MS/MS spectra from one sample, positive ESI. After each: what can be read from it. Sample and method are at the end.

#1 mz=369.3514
VERY STRONG (50-100%): 147.1167 [C11H15+]; 369.3507 [C27H45+ (precursor)]. STRONG (15-50%): 67.0548 [C5H7+]; 69.0704 [C5H9+]; 81.0703 [C6H9+]; 83.0859 [C6H11+]; 88.0219; 93.0702 [C7H9+]; 95.0859 [C7H11+]; 105.0701 [C8H9+]; 107.0857 [C8H11+]; 109.1013 [C8H13+]; 119.0857 [C9H11+]; 133.1010 [C10H13+]; 135.1168 [C10H15+]; 149.1321 [C11H17+]; 161.1322 [C12H17+]; 175.1478 [C13H19+]. MEDIUM (4-15%): 55.0549 [C4H7+]; 57.0706 [C4H9+]; 70.0657; 71.0861 [C5H11+]; 79.0547 [C6H7+]; 91.0544 [C7H7+]; 97.1014 [C7H13+]; 121.1012 [C9H13+]; 123.1167 [C9H15+]; 148.1195; 162.1353; 189.1636 [C14H21+]; 191.0478; 203.1790 [C15H23+]; 215.1789 [C16H23+]; 233.2249; 243.2100; 287.2729 [C21H35+ loss of C6H10].
Assignment: Precursor ion composition C27H45+; no structure assigned. RT = 44 s

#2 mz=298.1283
VERY STRONG (50-100%): 234.1121 [C13H16NO3+ loss of CH2O2 + H2O]; 262.1067 [C14H16NO4+ loss of 2 H2O]; 280.1173 [C14H18NO5+ loss of H2O]. STRONG (15-50%): 55.0549 [C4H7+]; 57.0705 [C4H9+]; 67.0548 [C5H7+]; 69.0704 [C5H9+]; 70.0656 [C4H8N+]; 71.0860 [C5H11+]; 81.0703 [C6H9+]; 83.0860 [C6H11+]; 87.0319; 91.0545 [C7H7+]; 95.0858 [C7H11+]; 97.1014 [C7H13+]; 120.0808 [C8H10N+]; 130.0650 [C9H8N+]; 131.0578; 132.0806 [C9H10N+]; 136.0617; 166.0723 [C5H12NO5+]; 202.1071 [C9H16NO4+ loss of C5H4O2]; 281.1207. MEDIUM (4-15%): 93.0702 [C7H9+]; 103.0545 [C8H7+]; 109.1011 [C8H13+]; 114.0548 [C5H8NO2+]; 121.1013 [C9H13+]; 135.1166 [C10H15+]; 144.0804 [C10H10N+]; 156.0806 [C11H10N+]; 198.0913 [C13H12NO+]; 216.1015 [C13H14NO2+ loss of CH6O4]; 247.2412; 252.1222; 265.2521.
Assignment: C14H20NO6+; most likely C14H19NO6 as [M+H]+. No structure assigned. RT = 44 s

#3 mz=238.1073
VERY STRONG (50-100%): 172.9526; 192.1018 [C11H14NO2+ loss of CH2O2]. STRONG (15-50%): 55.0549 [C4H7+]; 55.9351; 57.0706 [C4H9+]; 67.0547 [C5H7+]; 69.0705 [C5H9+]; 70.0656 [C4H8N+]; 71.0861 [C5H11+]; 72.0813 [C4H10N+]; 79.0548 [C6H7+]; 81.0703 [C6H9+]; 83.0860 [C6H11+]; 84.0448 [C4H6NO+]; 84.0812 [C5H10N+]; 86.0968 [C5H12N+]; 89.0601 [C4H9O2+]; 91.0545 [C7H7+]; 93.0702 [C7H9+]; 95.0858 [C7H11+]; 105.0702 [C8H9+]; 120.0810 [C8H10N+]; 120.1020; 132.0806 [C9H10N+]; 133.0856 [C6H13O3+]; 136.0757 [C8H10NO+]; 154.9415; 174.0908 [C11H12NO+ loss of CH2O2 + H2O]; 188.9246; 190.9248; 192.0650 [C10H10NO3+ loss of C2H6O]; 213.9221; 213.9412; 215.9119; 215.9362; 238.1055 [C12H16NO4+ (precursor)].
Assignment: The ion is C12H16NO4+. RT = 45 s.
Possible structures for C12H15NO4 [M+H]+ (probability): CC(C(=O)O)N1C(=O)C2C3CCC(C3)C2C1=O 23%; O=C(O)C1CCC(CN2C(=O)C=CC2=O)CC1 8%; other 69%

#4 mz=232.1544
VERY STRONG (50-100%): 85.0288 [C4H5O2+]. STRONG (15-50%): 232.1539 [C11H22NO4+ (precursor)]. MEDIUM (4-15%): 60.0814 [C3H10N+]; 70.0656 [C4H8N+]; 72.0813 [C4H10N+]; 84.0812 [C5H10N+]; 86.0321; 86.0968 [C5H12N+]; 118.0863 [C5H12NO2+]; 173.0806 [C8H13O4+ loss of C3H9N].
Assignment: CAR 4:0, C11H21NO4, [M+H]+; acylcarnitine by its class-specific fragments. RT = 45 s

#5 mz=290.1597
VERY STRONG (50-100%): 85.0288 [C4H5O2+]; 290.1591 [C13H24NO6+ (precursor)]. STRONG (15-50%): 60.0815 [C3H10N+]; 111.0442 [C6H7O2+]; 129.0546 [C6H9O3+]. MEDIUM (4-15%): 55.0549 [C4H7+]; 70.0657 [C4H8N+]; 72.0813 [C4H10N+]; 83.0496 [C5H7O+]; 84.0449 [C4H6NO+]; 84.0812 [C5H10N+]; 86.0321; 101.0600 [C5H9O2+]; 120.0809 [C8H10N+]; 127.0388 [C6H7O3+]; 144.1020 [C7H14NO2+]; 147.0651 [C6H11O4+]; 213.0755 [C10H13O5+ loss of C3H11NO]; 231.0860 [C10H15O6+ loss of C3H9N]; 250.8800; 268.8902.
Assignment: acylcarnitine; CAR 6:1;O2; C13H23NO6; [M+H]+. RT = 46 s

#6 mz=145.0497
VERY STRONG (50-100%): 99.0444 [C5H7O2+ loss of CH2O2]. STRONG (15-50%): 71.0497 [C4H7O+ loss of C2H2O3]; 127.0389 [C6H7O3+ loss of H2O]. MEDIUM (4-15%): 53.0393 [C4H5+ loss of C2H4O4]; 55.0185 [C3H3O+ loss of C3H6O3]; 57.0342 [C3H5O+ loss of C3H4O3]; 70.0657; 72.0814; 81.0339 [C5H5O+ loss of CH2O2 + H2O]; 84.0448; 84.0812; 85.0288 [C4H5O2+ loss of C2H4O2]; 98.0604; 100.0475; 118.0651; 121.9662; 130.0497; 143.0338; 145.0494 [C6H9O4+ (precursor)].
Assignment: The ion is C6H9O4+. RT = 48 s

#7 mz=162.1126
VERY STRONG (50-100%): 162.1123 [C7H16NO3+ (precursor)]. STRONG (15-50%): 60.0814 [C3H10N+]; 84.9601; 85.0288 [C4H5O2+ loss of C3H11NO]; 102.0916 [C5H12NO+ loss of C2H4O2]; 103.0392 [C4H7O3+ loss of C3H9N]. MEDIUM (4-15%): 56.9655; 57.0342 [C3H5O+]; 61.0291 [C2H5O2+]; 69.0341 [C4H5O+ loss of C3H11NO2]; 69.0704 [C5H9+ loss of C2H7NO3]; 71.0497 [C4H7O+ loss of C3H9NO2]; 73.0290 [C3H5O2+ loss of C4H11NO]; 75.0445 [C3H7O2+ loss of C4H9NO]; 80.9456; 81.0339 [C5H5O+ loss of C2H11NO2]; 83.0496 [C5H7O+ loss of C2H9NO2]; 84.0448 [C4H6NO+ loss of C3H10O2]; 91.0546 [C7H7+ loss of H9NO3]; 97.0287; 99.0444 [C5H7O2+ loss of C2H9NO]; 100.0759 [C5H10NO+ loss of C2H6O2]; 105.0700; 116.0707 [C5H10NO2+ loss of C2H6O]; 116.9651; 117.0547 [C5H9O3+ loss of C2H7N]; 117.0695; 118.0654; 139.9820; 144.0654; 145.0494. WEAK (0-4%): 56.0502 [C3H6N+]; 72.0814 [C4H10N+ loss of C3H6O3]; 83.0131 [C4H3O2+ loss of C3H13NO]; 93.0703; 98.0603 [C5H8NO+ loss of C2H8O2].
Assignment: The ion is C7H16NO3+. RT = 49 s

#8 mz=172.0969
VERY STRONG (50-100%): 114.0551 [C5H8NO2+ loss of C3H6O]. STRONG (15-50%): 55.0550 [C4H7+]; 56.9655; 67.0548 [C5H7+]; 68.0500 [C4H6N+]; 70.0656 [C4H8N+]; 72.0449 [C3H6NO+]; 72.0813 [C4H10N+]; 83.0860 [C6H11+ loss of C2H3NO3]; 84.0448 [C4H6NO+ loss of C4H8O2]; 86.0968 [C5H12N+ loss of C3H2O3]; 89.0713; 89.9402; 107.9506; 122.0192; 124.0757 [C7H10NO+ loss of CH4O2]; 126.0913 [C7H12NO+ loss of CH2O2]; 128.0706 [C6H10NO2+ loss of C2H4O]; 130.9664; 148.9769; 150.0144; 154.0861 [C8H12NO2+ loss of H2O]; 154.9416; 170.0808; 170.0962; 172.0968 [C8H14NO3+ (precursor)]. MEDIUM (4-15%): 55.0186 [C3H3O+]; 69.0705 [C5H9+]; 84.0812 [C5H10N+ loss of C3H4O3]; 85.0288 [C4H5O2+ loss of C4H9NO]; 88.9529; 98.9756; 109.9588; 128.0233; 128.1070 [C7H14NO+ loss of CO2]; 149.9403.
Assignment: C8H14NO3+; most likely C8H13NO3 as [M+H]+. No structure assigned. RT = 49 s.
Possible structures (probability): diethadione, CCC1(CC)COC(=O)NC1=O as [M+H]+ 11%; 1,7.alpha.-Diepialexine, OCC1C(O)C(O)C2C(O)CCN12 as [M+H-H2O]+ 4%; other 85%

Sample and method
Species: Mus musculus
Mass spectrometer: Q Exactive Plus
Run details: time: 17 days after infection; health: acute Chagas disease; method: C8 column, positive mode, Q Exactive Plus; strain: C3H/HeJ; treatment: infected, benznidazole; material: liver
Data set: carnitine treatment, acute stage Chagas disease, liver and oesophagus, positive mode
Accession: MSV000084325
